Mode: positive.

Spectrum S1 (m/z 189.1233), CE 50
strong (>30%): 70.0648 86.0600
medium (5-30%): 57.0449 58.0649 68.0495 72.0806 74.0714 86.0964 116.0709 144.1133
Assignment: Composition C8H17N2O3+; not identified further. Likely class: Carboxylic acids and derivatives. Possibly formed in the source. RT = 11.7 min.
Annotated peaks: 57.0449 C2H5N2+; 58.0649 C3H8N+; 68.0495 C4H6N+; 70.0648 C4H8N+; 72.0806 C4H10N+; 86.0600 C4H8NO+; 86.0964 C5H12N+; 116.0709 C5H10NO2+ (C3H7NO lost)

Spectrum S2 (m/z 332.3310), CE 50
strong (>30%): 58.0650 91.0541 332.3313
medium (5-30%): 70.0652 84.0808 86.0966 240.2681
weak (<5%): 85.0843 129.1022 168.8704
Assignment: Composition C23H42N+; not identified further. Likely class: Benzene and substituted derivatives. RT = 11.7 min.
Annotated peaks: 58.0650 C3H8N+; 70.0652 C4H8N+; 84.0808 C5H10N+; 86.0966 C5H12N+; 91.0541 C7H7+; 240.2681 C16H34N+ (C7H8 lost); 332.3313 C23H42N+ (precursor)

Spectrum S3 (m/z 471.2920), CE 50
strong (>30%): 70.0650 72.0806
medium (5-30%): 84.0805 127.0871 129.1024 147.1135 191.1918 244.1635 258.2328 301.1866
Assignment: Ion C21H39N6O6+, likely [M+H]+ of C21H38N6O6; structure open. Likely class: Polypeptides. RT = 11.7 min.
Possible structures for C21H38N6O6 [M+H]+ (probability): 20% CC(NC(=O)C(N)C(C)C)C(=O)NCC(=O)N1CCCC1C(=O)NC(CCCCN)C(=O)O (in silico); 80% none of these
Annotated peaks: 70.0650 C4H8N+; 72.0806 C4H10N+; 84.0805 C5H10N+; 127.0871 C6H11N2O+; 129.1024 C6H13N2O+; 147.1135 C6H15N2O2+; 301.1866 C13H25N4O4+

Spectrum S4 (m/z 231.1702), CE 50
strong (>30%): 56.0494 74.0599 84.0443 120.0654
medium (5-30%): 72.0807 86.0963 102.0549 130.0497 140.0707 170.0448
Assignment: Ion C11H23N2O3+, likely [M+H]+ of C11H22N2O3; structure open. Likely class: Carboxylic acids and derivatives. RT = 11.7 min.
Annotated peaks: 56.0494 C3H6N+; 72.0807 C4H10N+; 74.0599 C3H8NO+; 84.0443 C4H6NO+; 86.0963 C5H12N+; 102.0549 C4H8NO2+; 120.0654 C4H10NO3+; 130.0497 C5H8NO3+

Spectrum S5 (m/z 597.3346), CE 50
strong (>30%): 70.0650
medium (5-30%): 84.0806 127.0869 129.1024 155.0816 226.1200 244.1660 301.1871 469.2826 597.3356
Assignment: Ion C26H45N8O8+, likely [M+H]+ of C26H44N8O8; structure open. RT = 11.7 min.
Possible structures for C26H44N8O8 [M+H]+ (probability): 19% CC(N)C(=O)NCC(=O)N1CCCC1C(=O)NC(C)C(=O)NCC(=O)N1CCCC1C(=O)NC(CCCCN)C(=O)O (in silico); 81% none of these
Annotated peaks: 70.0650 C4H8N+; 84.0806 C5H10N+; 127.0869 C6H11N2O+; 129.1024 C6H13N2O+; 155.0816 C7H11N2O2+; 244.1660 C11H22N3O3+; 597.3356 C26H45N8O8+ (precursor)

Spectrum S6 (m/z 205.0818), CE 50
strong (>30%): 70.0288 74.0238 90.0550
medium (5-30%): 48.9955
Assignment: Ion C7H13N2O5+, likely [M+H]+ of C7H12N2O5; structure open. RT = 11.7 min.
Possible structures for C7H12N2O5 [M+H]+ (probability): 7% aspartylalanine, CC(NC(=O)C(N)CC(=O)O)C(=O)O; 5% beta-aspartyl-alanine, CC(NC(=O)CC(N)C(=O)O)C(=O)O; 88% none of these
Annotated peaks: 70.0288 C3H4NO+; 74.0238 C2H4NO2+; 90.0550 C3H8NO2+

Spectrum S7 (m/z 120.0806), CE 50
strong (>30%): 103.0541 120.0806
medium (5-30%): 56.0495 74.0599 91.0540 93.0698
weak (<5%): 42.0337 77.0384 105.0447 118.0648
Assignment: Composition C8H10N+; not identified further. Possibly formed in the source. RT = 11.7 min.
Annotated peaks: 56.0495 C3H6N+ (C5H4 lost); 77.0384 C6H5+ (C2H5N lost); 91.0540 C7H7+ (CH3N lost); 93.0698 C7H9+ (HCN lost); 103.0541 C8H7+ (NH3 lost); 120.0806 C8H10N+ (precursor)

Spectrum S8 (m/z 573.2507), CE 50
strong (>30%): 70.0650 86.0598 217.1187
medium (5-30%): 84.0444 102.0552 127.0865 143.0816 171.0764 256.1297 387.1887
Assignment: Ion C23H37N6O11+, likely [M+H]+ of C23H36N6O11; structure open. RT = 11.7 min.
Annotated peaks: 70.0650 C4H8N+; 84.0444 C4H6NO+; 86.0598 C4H8NO+; 102.0552 C4H8NO2+; 127.0865 C6H11N2O+; 143.0816 C6H11N2O2+; 171.0764 C7H11N2O3+; 256.1297 C11H18N3O4+

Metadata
Organism: Escherichia coli
MS platform: Thermo Orbitrap Exploris 240
This injection: strain: clinical isolate; material: culture supernatant; treatment: untreated growth control; time: 4 h
Dataset: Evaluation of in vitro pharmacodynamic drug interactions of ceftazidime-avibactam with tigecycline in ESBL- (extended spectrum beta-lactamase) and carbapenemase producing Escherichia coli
